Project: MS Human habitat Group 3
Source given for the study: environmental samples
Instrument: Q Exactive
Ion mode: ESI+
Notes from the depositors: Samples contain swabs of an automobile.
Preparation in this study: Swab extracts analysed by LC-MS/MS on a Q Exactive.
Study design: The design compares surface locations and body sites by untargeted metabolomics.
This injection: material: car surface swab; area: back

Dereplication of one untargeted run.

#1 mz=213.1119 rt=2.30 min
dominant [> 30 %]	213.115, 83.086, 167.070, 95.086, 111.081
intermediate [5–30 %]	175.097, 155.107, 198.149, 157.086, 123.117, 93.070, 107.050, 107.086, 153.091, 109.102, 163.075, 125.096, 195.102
No annotation.

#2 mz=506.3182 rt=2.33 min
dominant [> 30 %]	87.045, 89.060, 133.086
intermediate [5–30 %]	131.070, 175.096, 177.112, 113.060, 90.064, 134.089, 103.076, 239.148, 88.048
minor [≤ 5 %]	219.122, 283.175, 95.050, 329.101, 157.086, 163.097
Ion C21H48NO12+, likely [M+NH4]+ of C21H44O12; structure open. Class: Organooxygen compounds.
Peak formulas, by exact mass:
- 87.045: C4H7O2+
- 89.060: C4H9O2+
- 95.050: C6H7O+
- 103.076: C5H11O2+
- 113.060: C6H9O2+
- 131.070: C6H11O3+
- 175.096: C8H15O4+
- 177.112: C8H17O4+
- 219.122: C10H19O5+
- 239.148: C10H23O6+
- 283.175: C12H27O7+

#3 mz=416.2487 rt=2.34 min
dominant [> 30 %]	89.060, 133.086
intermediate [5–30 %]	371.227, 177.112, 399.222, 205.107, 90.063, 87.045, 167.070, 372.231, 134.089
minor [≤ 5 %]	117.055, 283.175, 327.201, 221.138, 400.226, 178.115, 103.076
Ion C17H38NO10+, likely [M+NH4]+ of C17H34O10; structure open.
Peak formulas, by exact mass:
- 87.045: C4H7O2+
- 89.060: C4H9O2+
- 117.055: C5H9O3+
- 167.070: C9H11O3+
- 177.112: C8H17O4+
- 205.107: C9H17O5+
- 371.227: C16H35O9+ (CH3NO lost)
- 399.222: C17H35O10+ (NH3 lost)
Ranked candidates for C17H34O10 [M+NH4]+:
- O=COCCOCCOCCOCCOCCOCCOCCOCCO (in silico): 20%
- not listed: 80%

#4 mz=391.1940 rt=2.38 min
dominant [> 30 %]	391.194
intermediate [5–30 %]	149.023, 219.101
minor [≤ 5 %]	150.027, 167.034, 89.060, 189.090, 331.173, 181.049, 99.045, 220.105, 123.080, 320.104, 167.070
Ion C16H32NaO9+, likely [M+Na]+ of C16H32O9; structure open. Another ion of the same compound would help confirm this.
Peak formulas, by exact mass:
- 89.060: C4H9O2+
- 149.023: C8H5O3+
- 167.034: C8H7O4+
- 189.090: C12H13O2+
- 219.101: C13H15O3+
- 331.173: C14H28NaO7+ (C2H4O2 lost)
- 391.194: C16H32NaO9+ precursor

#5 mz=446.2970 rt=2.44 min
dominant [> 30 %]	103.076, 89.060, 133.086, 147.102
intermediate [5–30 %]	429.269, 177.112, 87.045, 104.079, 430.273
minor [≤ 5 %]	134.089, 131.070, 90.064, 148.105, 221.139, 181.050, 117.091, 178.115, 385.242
Ion C19H44NO10+, likely [M+NH4]+ of C19H40O10; structure open. Class: Organooxygen compounds.
Peak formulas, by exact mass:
- 87.045: C4H7O2+
- 89.060: C4H9O2+
- 103.076: C5H11O2+
- 131.070: C6H11O3+
- 147.102: C7H15O3+
- 177.112: C8H17O4+
- 429.269: C19H41O10+ (NH3 lost)
Ranked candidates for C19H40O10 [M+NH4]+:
- nonaethylene glycol monomethyl ether, COCCOCCOCCOCCOCCOCCOCCOCCOCCO: 50%
- not listed: 50%

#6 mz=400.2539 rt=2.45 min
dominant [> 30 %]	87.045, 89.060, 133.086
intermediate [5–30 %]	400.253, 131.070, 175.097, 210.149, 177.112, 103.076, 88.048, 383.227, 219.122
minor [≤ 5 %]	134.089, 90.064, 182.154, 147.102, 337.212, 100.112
Ion C17H38NO9+, likely [M+NH4]+ of C17H34O9; structure open.
Peak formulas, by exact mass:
- 87.045: C4H7O2+
- 89.060: C4H9O2+
- 103.076: C5H11O2+
- 131.070: C6H11O3+
- 175.097: C8H15O4+
- 177.112: C8H17O4+
- 210.149: C12H20NO2+
- 219.122: C10H19O5+
- 383.227: C17H35O9+ (NH3 lost)
- 400.253: C17H38NO9+ precursor
Ranked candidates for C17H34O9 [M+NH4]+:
- COCCOCCOCCOCCOCCOCCOCCC(=O)OC: 30%
- not listed: 70%

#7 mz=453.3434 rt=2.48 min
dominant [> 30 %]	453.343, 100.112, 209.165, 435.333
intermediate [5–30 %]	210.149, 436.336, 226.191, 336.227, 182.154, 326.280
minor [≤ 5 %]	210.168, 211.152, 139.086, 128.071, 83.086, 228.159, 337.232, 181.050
Composition C24H45N4O4+; not identified further. Class: Lactams.
Peak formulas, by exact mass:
- 83.086: C6H11+
- 100.112: C6H14N+
- 128.071: C6H10NO2+
- 139.086: C7H11N2O+
- 181.050: C9H9O4+
- 182.154: C11H20NO+
- 209.165: C12H21N2O+
- 210.149: C12H20NO2+
- 226.191: C12H24N3O+
- 228.159: C12H22NO3+
- 326.280: C18H36N3O2+
- 336.227: C18H30N3O3+
- 435.333: C24H43N4O3+ (H2O lost)
- 453.343: C24H45N4O4+ precursor

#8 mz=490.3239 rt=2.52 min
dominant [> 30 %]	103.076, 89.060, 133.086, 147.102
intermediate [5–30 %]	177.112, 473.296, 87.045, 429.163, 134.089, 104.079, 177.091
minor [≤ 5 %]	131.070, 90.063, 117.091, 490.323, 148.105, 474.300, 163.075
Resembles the [M+NH4]+ spectrum of undecaethylene glycol (OCCOCCOCCOCCOCCOCCOCCOCCOCCOCCOCCO, m/z 520.3328); the precursor differs by -CH2O. Ion C21H48NO11+, neutral C21H44O11. The formula is firmer than the structure.
Peak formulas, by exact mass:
- 87.045: C4H7O2+
- 89.060: C4H9O2+
- 103.076: C5H11O2+
- 131.070: C6H11O3+
- 147.102: C7H15O3+
- 177.112: C8H17O4+
- 473.296: C21H45O11+ (NH3 lost)
- 490.323: C21H48NO11+ precursor

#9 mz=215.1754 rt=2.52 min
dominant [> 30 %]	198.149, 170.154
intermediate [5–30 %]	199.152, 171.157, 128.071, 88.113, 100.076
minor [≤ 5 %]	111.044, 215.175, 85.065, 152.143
Ion C11H23N2O2+, likely [M+H]+ of C11H22N2O2; structure open. Class: Fatty Acyls.
Peak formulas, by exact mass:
- 88.113: C5H14N+
- 100.076: C5H10NO+
- 111.044: C6H7O2+
- 128.071: C6H10NO2+ (C5H13N lost)
- 170.154: C10H20NO+ (CH3NO lost)
- 198.149: C11H20NO2+ (NH3 lost)
- 215.175: C11H23N2O2+ precursor
Ranked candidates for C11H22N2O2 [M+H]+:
- N'-pentylhexanediamide, CCCCCNC(=O)CCCCC(N)=O: 52%
- N'-(3-methylbutyl)hexanediamide, CC(C)CCNC(=O)CCCCC(N)=O: 9%
- not listed: 39%

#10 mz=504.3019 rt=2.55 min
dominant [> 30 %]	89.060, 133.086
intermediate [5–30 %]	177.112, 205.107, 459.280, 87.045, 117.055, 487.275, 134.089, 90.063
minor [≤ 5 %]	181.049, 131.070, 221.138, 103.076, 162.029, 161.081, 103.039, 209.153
Ion C21H46NO12+, likely [M+NH4]+ of C21H42O12; structure open. Class: Carboxylic acids and derivatives.
Peak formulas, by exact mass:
- 87.045: C4H7O2+
- 89.060: C4H9O2+
- 117.055: C5H9O3+
- 177.112: C8H17O4+
- 205.107: C9H17O5+
- 459.280: C20H43O11+ (CH3NO lost)
- 487.275: C21H43O12+ (NH3 lost)
Ranked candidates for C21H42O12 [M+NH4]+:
- O=C(O)CCOCCOCCOCCOCCOCCOCCOCCOCCOCCO: 15%
- COC(=O)COCCOCCOCCOCCOCCOCCOCCOCCOCCO: 7%
- not listed: 78%

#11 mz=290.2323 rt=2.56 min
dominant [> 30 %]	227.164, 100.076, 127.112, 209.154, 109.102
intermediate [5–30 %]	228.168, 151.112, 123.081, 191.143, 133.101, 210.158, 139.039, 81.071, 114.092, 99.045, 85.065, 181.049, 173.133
Composition C15H32NO4+; not identified further.
Peak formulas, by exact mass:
- 81.071: C6H9+
- 85.065: C5H9O+
- 99.045: C5H7O2+
- 109.102: C8H13+
- 123.081: C8H11O+
- 127.112: C8H15O+
- 151.112: C10H15O+
- 173.133: C13H17+
- 191.143: C13H19O+ (C2H13NO3 lost)
- 209.154: C13H21O2+ (C2H11NO2 lost)
- 227.164: C13H23O3+ (C2H9NO lost)

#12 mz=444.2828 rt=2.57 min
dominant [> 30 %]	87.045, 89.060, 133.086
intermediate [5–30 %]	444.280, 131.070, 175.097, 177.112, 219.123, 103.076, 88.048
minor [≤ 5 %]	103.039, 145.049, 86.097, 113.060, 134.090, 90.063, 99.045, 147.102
Ion C19H42NO10+, likely [M+NH4]+ of C19H38O10; structure open.
Peak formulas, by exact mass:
- 87.045: C4H7O2+
- 89.060: C4H9O2+
- 103.039: C4H7O3+
- 103.076: C5H11O2+
- 131.070: C6H11O3+
- 175.097: C8H15O4+
- 177.112: C8H17O4+
- 219.123: C10H19O5+
- 444.280: C19H42NO10+ precursor
Ranked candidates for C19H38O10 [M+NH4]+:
- COCCOCCOCCOCCOCCOCCOCCOCCC(=O)OC: 14%
- OCCOCCOCCOCCOCCOCCOCCOCCOCC1CO1: 5%
- not listed: 81%

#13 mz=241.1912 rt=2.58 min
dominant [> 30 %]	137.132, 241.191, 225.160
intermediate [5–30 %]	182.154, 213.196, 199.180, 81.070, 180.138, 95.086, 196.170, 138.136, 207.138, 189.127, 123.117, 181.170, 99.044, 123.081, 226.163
Tentative composition C13H25N2O2+.
Peak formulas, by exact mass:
- 81.070: C6H9+
- 95.086: C7H11+
- 99.044: C5H7O2+
- 123.081: C8H11O+
- 123.117: C9H15+
- 137.132: C10H17+
- 180.138: C11H18NO+ (C2H7NO lost)
- 181.170: C11H21N2+ (C2H4O2 lost)
- 182.154: C11H20NO+ (C2H5NO lost)
- 196.170: C12H22NO+ (CH3NO lost)
- 199.180: C11H23N2O+ (C2H2O lost)
- 213.196: C12H25N2O+ (CO lost)
- 225.160: C12H21N2O2+ (CH4 lost)
- 241.191: C13H25N2O2+ precursor

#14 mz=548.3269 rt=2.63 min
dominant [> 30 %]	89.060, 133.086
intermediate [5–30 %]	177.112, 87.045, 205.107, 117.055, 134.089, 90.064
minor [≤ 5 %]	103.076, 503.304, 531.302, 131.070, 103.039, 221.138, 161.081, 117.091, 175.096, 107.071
Ion C23H50NO13+, likely [M+NH4]+ of C23H46O13; structure open. Class: Carboxylic acids and derivatives.
Peak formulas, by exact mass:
- 87.045: C4H7O2+
- 89.060: C4H9O2+
- 103.076: C5H11O2+
- 117.055: C5H9O3+
- 131.070: C6H11O3+
- 177.112: C8H17O4+
- 205.107: C9H17O5+
- 503.304: C22H47O12+ (CH3NO lost)
- 531.302: C23H47O13+ (NH3 lost)
Ranked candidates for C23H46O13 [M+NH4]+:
- O=C(O)CCOCCOCCOCCOCCOCCOCCOCCOCCOCCOCCO: 20%
- COC(=O)COCCOCCOCCOCCOCCOCCOCCOCCOCCOCCO: 12%
- O=COCCOCCOCCOCCOCCOCCOCCOCCOCCOCCOCCO (in silico): 11%
- not listed: 57%

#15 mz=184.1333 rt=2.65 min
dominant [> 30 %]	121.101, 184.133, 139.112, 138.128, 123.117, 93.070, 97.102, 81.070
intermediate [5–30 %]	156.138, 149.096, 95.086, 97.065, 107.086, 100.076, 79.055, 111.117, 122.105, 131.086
Composition C10H18NO2+; not identified further.
Peak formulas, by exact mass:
- 79.055: C6H7+
- 81.070: C6H9+
- 93.070: C7H9+ (C3H9NO2 lost)
- 95.086: C7H11+ (C3H7NO2 lost)
- 97.065: C6H9O+ (C4H9NO lost)
- 97.102: C7H13+ (C3H5NO2 lost)
- 100.076: C5H10NO+ (C5H8O lost)
- 107.086: C8H11+ (C2H7NO2 lost)
- 111.117: C8H15+ (C2H3NO2 lost)
- 121.101: C9H13+ (CH5NO2 lost)
- 123.117: C9H15+ (CH3NO2 lost)
- 131.086: C10H11+ (2 H2O + NH3 lost)
- 138.128: C9H16N+ (CH2O2 lost)
- 139.112: C9H15O+ (CH3NO lost)
- 149.096: C10H13O+ (H2O + NH3 lost)
- 156.138: C9H18NO+ (CO lost)
- 184.133: C10H18NO2+ precursor

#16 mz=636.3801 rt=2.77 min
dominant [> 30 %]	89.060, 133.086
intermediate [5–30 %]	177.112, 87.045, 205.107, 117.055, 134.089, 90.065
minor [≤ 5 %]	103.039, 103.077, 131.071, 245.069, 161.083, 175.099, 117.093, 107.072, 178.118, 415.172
Ion C27H58NO15+, likely [M+NH4]+ of C27H54O15; structure open. Class: Carboxylic acids and derivatives.
Peak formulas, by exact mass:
- 87.045: C4H7O2+
- 89.060: C4H9O2+
- 103.039: C4H7O3+
- 117.055: C5H9O3+
- 131.071: C6H11O3+
- 177.112: C8H17O4+
- 205.107: C9H17O5+
Ranked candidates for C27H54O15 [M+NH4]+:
- O=C(O)CCOCCOCCOCCOCCOCCOCCOCCOCCOCCOCCOCCOCCO: 18%
- COC(=O)COCCOCCOCCOCCOCCOCCOCCOCCOCCOCCOCCOCCO: 13%
- O=COCCOCCOCCOCCOCCOCCOCCOCCOCCOCCOCCOCCOCCO (in silico): 5%
- not listed: 64%

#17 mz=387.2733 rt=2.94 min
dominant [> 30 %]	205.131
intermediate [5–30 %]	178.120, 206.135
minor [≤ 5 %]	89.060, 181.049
Composition C20H36N4NaO2+; not identified further.
Peak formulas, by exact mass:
- 178.120: C9H17NNaO+
- 205.131: C10H18N2NaO+

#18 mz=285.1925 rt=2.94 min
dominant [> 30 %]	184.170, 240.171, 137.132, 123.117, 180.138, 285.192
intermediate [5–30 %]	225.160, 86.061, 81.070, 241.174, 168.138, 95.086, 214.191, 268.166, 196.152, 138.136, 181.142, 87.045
Formula C13H24N4O3 ([M+H]+), rings plus double bonds: 4. No structure assigned.
Peak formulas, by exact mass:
- 81.070: C6H9+
- 86.061: C4H8NO+
- 87.045: C4H7O2+
- 95.086: C7H11+
- 123.117: C9H15+
- 137.132: C10H17+
- 168.138: C10H18NO+
- 180.138: C11H18NO+
- 184.170: C11H22NO+
- 214.191: C11H24N3O+ (C2HNO2 lost)
- 225.160: C12H21N2O2+ (CH4N2O lost)
- 240.171: C12H22N3O2+ (CH3NO lost)
- 268.166: C13H22N3O3+ (NH3 lost)
- 285.192: C13H25N4O3+ precursor

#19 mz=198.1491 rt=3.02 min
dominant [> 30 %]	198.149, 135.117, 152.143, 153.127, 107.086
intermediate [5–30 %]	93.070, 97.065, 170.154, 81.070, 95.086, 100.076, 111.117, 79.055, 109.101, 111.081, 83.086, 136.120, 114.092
Composition C11H20NO2+; not identified further.
Peak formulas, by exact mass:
- 79.055: C6H7+
- 81.070: C6H9+
- 83.086: C6H11+
- 93.070: C7H9+
- 95.086: C7H11+
- 97.065: C6H9O+
- 100.076: C5H10NO+ (C6H10O lost)
- 107.086: C8H11+ (C3H9NO2 lost)
- 109.101: C8H13+ (C3H7NO2 lost)
- 111.081: C7H11O+ (C4H9NO lost)
- 111.117: C8H15+ (C3H5NO2 lost)
- 114.092: C6H12NO+ (C5H8O lost)
- 135.117: C10H15+ (CH5NO2 lost)
- 152.143: C10H18N+ (CH2O2 lost)
- 153.127: C10H17O+ (CH3NO lost)
- 170.154: C10H20NO+ (CO lost)
- 198.149: C11H20NO2+ precursor

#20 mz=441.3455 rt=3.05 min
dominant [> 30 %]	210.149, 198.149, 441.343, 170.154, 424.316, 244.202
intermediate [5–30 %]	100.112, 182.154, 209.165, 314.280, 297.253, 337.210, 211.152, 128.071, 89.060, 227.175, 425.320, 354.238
Ion C23H45N4O4+, likely [M+H]+ of C23H44N4O4; structure open.
Peak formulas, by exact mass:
- 100.112: C6H14N+
- 128.071: C6H10NO2+
- 170.154: C10H20NO+
- 182.154: C11H20NO+
- 198.149: C11H20NO2+
- 209.165: C12H21N2O+
- 210.149: C12H20NO2+
- 227.175: C12H23N2O2+
- 244.202: C12H26N3O2+
- 297.253: C17H33N2O2+
- 314.280: C17H36N3O2+
- 354.238: C18H32N3O4+ (C5H13N lost)
- 424.316: C23H42N3O4+ (NH3 lost)
- 441.343: C23H45N4O4+ precursor

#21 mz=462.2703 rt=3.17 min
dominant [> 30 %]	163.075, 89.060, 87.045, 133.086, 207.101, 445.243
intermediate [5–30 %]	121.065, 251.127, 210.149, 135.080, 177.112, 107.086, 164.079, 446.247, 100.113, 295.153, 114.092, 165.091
Ion C22H40NO9+, likely [M+NH4]+ of C22H36O9; structure open.
Peak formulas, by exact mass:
- 87.045: C4H7O2+
- 89.060: C4H9O2+
- 107.086: C8H11+
- 121.065: C8H9O+
- 135.080: C9H11O+
- 163.075: C10H11O2+
- 165.091: C10H13O2+
- 177.112: C8H17O4+
- 207.101: C12H15O3+
- 210.149: C12H20NO2+
- 251.127: C14H19O4+
- 445.243: C22H37O9+ (NH3 lost)

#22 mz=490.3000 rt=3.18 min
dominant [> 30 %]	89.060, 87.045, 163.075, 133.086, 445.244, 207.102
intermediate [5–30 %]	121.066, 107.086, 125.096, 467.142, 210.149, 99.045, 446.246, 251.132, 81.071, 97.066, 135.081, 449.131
Composition C24H44NO9+; not identified further.
Peak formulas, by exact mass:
- 81.071: C6H9+
- 87.045: C4H7O2+
- 89.060: C4H9O2+
- 99.045: C5H7O2+
- 107.086: C8H11+
- 125.096: C8H13O+
- 135.081: C9H11O+
- 163.075: C10H11O2+
- 207.102: C12H15O3+
- 210.149: C12H20NO2+
- 251.132: C17H17NO+•
- 445.244: C22H37O9+ (C2H7N lost)

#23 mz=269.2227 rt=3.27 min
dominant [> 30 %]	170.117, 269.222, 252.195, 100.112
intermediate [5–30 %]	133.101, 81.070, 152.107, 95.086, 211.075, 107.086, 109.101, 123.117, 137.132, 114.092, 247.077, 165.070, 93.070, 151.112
Tentative composition C15H29N2O2+.
Peak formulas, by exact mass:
- 81.070: C6H9+
- 93.070: C7H9+
- 95.086: C7H11+
- 100.112: C6H14N+
- 107.086: C8H11+
- 109.101: C8H13+
- 114.092: C6H12NO+
- 123.117: C9H15+
- 137.132: C10H17+
- 151.112: C10H15O+
- 152.107: C9H14NO+
- 170.117: C9H16NO2+ (C6H13N lost)
- 252.195: C15H26NO2+ (NH3 lost)
- 269.222: C15H29N2O2+ precursor

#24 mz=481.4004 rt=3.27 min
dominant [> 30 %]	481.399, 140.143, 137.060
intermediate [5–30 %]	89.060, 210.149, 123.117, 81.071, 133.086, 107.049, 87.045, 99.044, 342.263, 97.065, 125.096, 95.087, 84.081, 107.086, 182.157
Ion C28H53N2O4+, likely [M+H]+ of C28H52N2O4; structure open. Class: Fatty Acyls.
Peak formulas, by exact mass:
- 84.081: C5H10N+
- 87.045: C4H7O2+
- 97.065: C6H9O+
- 99.044: C5H7O2+
- 107.049: C7H7O+
- 107.086: C8H11+
- 123.117: C9H15+
- 125.096: C8H13O+
- 137.060: C8H9O2+
- 140.143: C9H18N+
- 210.149: C12H20NO2+
- 342.263: C19H36NO4+
- 481.399: C28H53N2O4+ precursor
Ranked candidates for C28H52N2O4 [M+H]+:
- Bis(2,2,6,6-tetramethyl-4-piperidyl)sebacate, CC1(C)CC(OC(=O)CCCCCCCCC(=O)OC2CC(C)(C)NC(C)(C)C2)CC(C)(C)N1: 16%
- CC1(C)CC(OC(=O)C(CCCCCCCC(=O)O)C2CC(C)(C)NC(C)(C)C2)CC(C)(C)N1: 4%
- bis(2,2,4,6-tetramethylpiperidin-4-yl) decanedioate, CC1CC(C)(OC(=O)CCCCCCCCC(=O)OC2(C)CC(C)NC(C)(C)C2)CC(C)(C)N1: 3%
- bis(2,2,6,6-tetramethylpiperidin-3-yl) decanedioate, CC1(C)CCC(OC(=O)CCCCCCCCC(=O)OC2CCC(C)(C)NC2(C)C)C(C)(C)N1: 3%
- not listed: 74%

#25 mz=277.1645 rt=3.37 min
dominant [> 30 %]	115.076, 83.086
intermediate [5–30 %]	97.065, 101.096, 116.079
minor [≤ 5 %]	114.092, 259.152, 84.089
Ion C13H25O6+, likely [M+H]+ of C13H24O6; structure open.
Peak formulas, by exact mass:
- 83.086: C6H11+
- 97.065: C6H9O+
- 101.096: C6H13O+
- 115.076: C6H11O2+

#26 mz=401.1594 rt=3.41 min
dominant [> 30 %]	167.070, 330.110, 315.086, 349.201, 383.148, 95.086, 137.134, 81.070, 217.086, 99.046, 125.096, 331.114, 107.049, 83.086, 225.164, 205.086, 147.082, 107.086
Composition C22H25O7+; not identified further.
Peak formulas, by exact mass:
- 81.070: C6H9+
- 83.086: C6H11+
- 95.086: C7H11+
- 107.049: C7H7O+
- 107.086: C8H11+
- 125.096: C8H13O+
- 167.070: C9H11O3+
- 205.086: C12H13O3+
- 217.086: C13H13O3+
- 225.164: C17H21+
- 315.086: C17H15O6+ (C5H10O lost)
- 330.110: C18H18O6+•
- 383.148: C22H23O6+ (H2O lost)
Ranked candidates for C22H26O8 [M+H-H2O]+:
- syringaresinol, COc1cc(C2OCC3C(c4cc(OC)c(O)c(OC)c4)OCC23)cc(OC)c1O: 30%
- not listed: 70%

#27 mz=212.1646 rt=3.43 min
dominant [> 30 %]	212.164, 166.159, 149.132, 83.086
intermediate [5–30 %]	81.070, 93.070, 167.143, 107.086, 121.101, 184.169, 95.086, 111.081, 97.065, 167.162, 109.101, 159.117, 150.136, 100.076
Composition C12H22NO2+; not identified further.
Peak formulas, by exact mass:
- 81.070: C6H9+
- 83.086: C6H11+
- 93.070: C7H9+
- 95.086: C7H11+
- 97.065: C6H9O+
- 100.076: C5H10NO+
- 107.086: C8H11+
- 109.101: C8H13+
- 111.081: C7H11O+
- 121.101: C9H13+ (C3H9NO2 lost)
- 149.132: C11H17+ (CH5NO2 lost)
- 159.117: C12H15+ (2 H2O + NH3 lost)
- 166.159: C11H20N+ (CH2O2 lost)
- 167.143: C11H19O+ (CH3NO lost)
- 184.169: C11H22NO+ (CO lost)
- 212.164: C12H22NO2+ precursor

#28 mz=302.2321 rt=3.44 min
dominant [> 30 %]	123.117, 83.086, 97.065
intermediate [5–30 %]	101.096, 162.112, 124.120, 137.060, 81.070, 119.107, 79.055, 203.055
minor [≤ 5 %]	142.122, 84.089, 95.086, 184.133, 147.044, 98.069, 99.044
Composition C16H32NO4+; not identified further.
Peak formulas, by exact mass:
- 79.055: C6H7+
- 81.070: C6H9+
- 83.086: C6H11+
- 97.065: C6H9O+
- 101.096: C6H13O+
- 119.107: C6H15O2+
- 123.117: C9H15+
- 137.060: C8H9O2+
- 162.112: C7H16NO3+

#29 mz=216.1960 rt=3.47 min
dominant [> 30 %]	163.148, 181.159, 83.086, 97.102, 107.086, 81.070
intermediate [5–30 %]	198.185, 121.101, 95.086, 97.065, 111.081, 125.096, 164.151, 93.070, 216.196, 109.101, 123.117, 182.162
Composition C12H26NO2+; not identified further.
Peak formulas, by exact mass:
- 81.070: C6H9+
- 83.086: C6H11+
- 93.070: C7H9+
- 95.086: C7H11+
- 97.065: C6H9O+
- 97.102: C7H13+
- 107.086: C8H11+
- 109.101: C8H13+
- 111.081: C7H11O+
- 121.101: C9H13+ (C3H13NO2 lost)
- 123.117: C9H15+ (C3H11NO2 lost)
- 163.148: C12H19+ (2 H2O + NH3 lost)
- 181.159: C12H21O+ (H2O + NH3 lost)
- 198.185: C12H24NO+ (H2O lost)
- 216.196: C12H26NO2+ precursor
